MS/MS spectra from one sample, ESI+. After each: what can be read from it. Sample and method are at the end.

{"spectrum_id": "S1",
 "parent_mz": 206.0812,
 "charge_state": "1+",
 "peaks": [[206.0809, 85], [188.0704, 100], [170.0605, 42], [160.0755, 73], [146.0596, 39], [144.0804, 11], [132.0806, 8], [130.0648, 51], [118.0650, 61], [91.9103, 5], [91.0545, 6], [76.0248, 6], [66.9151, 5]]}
C11H11NO3, seen as [M+H]+. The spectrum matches Indolelactic acid, O=C(O)C(O)Cc1c[nH]c2ccccc12 (MSI level 2). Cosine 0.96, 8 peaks. tR 2.9 min.

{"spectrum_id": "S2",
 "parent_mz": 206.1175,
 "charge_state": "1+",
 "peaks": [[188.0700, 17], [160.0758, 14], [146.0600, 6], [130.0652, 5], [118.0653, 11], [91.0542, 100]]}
Likely formula C12H15NO2 ([M+H]+, ion C12H16NO2+). (p = 0.78). tR 2.9 min.

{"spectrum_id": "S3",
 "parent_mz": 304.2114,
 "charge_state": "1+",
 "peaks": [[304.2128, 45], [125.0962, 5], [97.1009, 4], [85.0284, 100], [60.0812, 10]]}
CAR 8:0;O, C15H29NO5, [M+H]+; acylcarnitine by its class-specific fragments. tR 2.9 min.

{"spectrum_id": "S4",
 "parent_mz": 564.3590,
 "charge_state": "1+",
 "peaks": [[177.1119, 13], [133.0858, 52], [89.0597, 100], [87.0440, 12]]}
[M+NH4]+ of C24H50O13. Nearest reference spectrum dodecaethylene glycol, C(COCCO)OCCOCCOCCOCCOCCOCCOCCOCCOCCOCCO; the fit is partial, so an isomer is as likely. tR 3.0 min.

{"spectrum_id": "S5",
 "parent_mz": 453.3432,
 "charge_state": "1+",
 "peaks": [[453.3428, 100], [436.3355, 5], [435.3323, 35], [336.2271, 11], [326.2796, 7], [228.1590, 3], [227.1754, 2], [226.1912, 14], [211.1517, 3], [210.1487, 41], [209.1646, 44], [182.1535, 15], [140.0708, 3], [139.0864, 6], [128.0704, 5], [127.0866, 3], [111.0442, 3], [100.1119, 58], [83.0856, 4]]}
Peaks explained: 435.3323 C24H43N4O3+, 210.1487 C12H20NO2+, 209.1646 C12H21N2O+, 100.1119 C6H14N+. The ion is C24H45N4O4+. (p = 1.00). tR 3.0 min.

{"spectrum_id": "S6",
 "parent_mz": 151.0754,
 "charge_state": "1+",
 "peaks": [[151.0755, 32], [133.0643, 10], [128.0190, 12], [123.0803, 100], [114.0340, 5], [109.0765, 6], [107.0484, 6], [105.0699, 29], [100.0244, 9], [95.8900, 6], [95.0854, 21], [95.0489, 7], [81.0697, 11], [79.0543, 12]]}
The ion is C9H11O2+. (p = 1.00). tR 3.0 min.

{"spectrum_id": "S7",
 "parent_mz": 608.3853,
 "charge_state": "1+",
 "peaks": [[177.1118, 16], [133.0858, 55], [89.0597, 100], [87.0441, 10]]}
Fragment formulas: 133.0858 C6H13O3+, 89.0597 C4H9O2+. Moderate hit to HO-PEG13-OH, OCCOCCOCCOCCOCCOCCOCCOCCOCCOCCOCCOCCOCCO; C26H54O14 as [M+NH4]+. The formula is firmer than the structure. tR 3.0 min.

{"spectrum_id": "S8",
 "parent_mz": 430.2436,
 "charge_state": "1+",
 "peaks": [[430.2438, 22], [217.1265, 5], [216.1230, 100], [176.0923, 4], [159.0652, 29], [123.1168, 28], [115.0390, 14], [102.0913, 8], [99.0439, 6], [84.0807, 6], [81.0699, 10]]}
The ion is C21H36NO8+. Likely class: Carboxylic acids and derivatives. (p = 0.99). tR 3.1 min.

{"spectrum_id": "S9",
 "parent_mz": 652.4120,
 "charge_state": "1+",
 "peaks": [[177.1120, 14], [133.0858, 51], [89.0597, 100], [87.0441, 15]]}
Main product ions: 133.0858 C6H13O3+, 89.0597 C4H9O2+. [M+NH4]+ of C28H58O15. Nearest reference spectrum HO-PEG14-OH, O(CCOCCOCCO)CCOCCOCCOCCOCCOCCOCCOCCOCCOCCOCCO; the fit is partial, so an isomer is as likely. tR 3.1 min.

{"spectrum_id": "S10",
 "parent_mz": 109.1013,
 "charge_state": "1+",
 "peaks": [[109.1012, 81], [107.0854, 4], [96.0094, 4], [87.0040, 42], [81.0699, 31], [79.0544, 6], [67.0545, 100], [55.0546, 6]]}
The ion is C8H13+. (p = 1.00). tR 3.2 min.

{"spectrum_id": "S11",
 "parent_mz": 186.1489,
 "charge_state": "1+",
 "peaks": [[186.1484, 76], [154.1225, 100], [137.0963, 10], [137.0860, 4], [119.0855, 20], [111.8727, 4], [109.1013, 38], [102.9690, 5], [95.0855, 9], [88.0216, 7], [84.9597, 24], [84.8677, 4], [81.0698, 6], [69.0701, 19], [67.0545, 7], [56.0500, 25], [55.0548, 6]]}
Likely formula C10H19NO2 ([M+H]+, ion C10H20NO2+). (p = 0.94). tR 3.4 min.
Possible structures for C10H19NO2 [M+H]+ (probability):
methyl 2-[1-(aminomethyl)cyclohexyl]acetate, COC(=O)CC1(CN)CCCCC1 50%
none of these 50%

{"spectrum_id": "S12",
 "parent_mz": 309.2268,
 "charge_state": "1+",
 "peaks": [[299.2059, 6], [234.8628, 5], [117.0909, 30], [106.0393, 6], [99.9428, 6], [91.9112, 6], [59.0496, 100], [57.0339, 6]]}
Likely formula C15H32O6 ([M+H]+, ion C15H33O6+). (p = 0.98). tR 3.4 min.
Possible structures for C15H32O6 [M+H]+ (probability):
PPG (5), CC(O)COC(C)COC(C)COC(C)COC(C)CO 28%
CC(O)COCC(C)OC(C)COCC(C)OC(C)CO 8%
CC(O)COC(C)COCC(C)OCC(C)OCC(C)O 4%
OCCCOCCCOCCCOCCCOCCCO 3%
none of these 57%

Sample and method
Species: Homo sapiens
Mass spectrometer: Q Exactive
Sample: clinical group: sleep deprivation; method: C18 positive mode Q Exactive; extract: methanol-water (4:1); material: blood plasma; sampling clock time: 5:20; time: Visit2
Dataset: ONR Primary - Human-Plasma
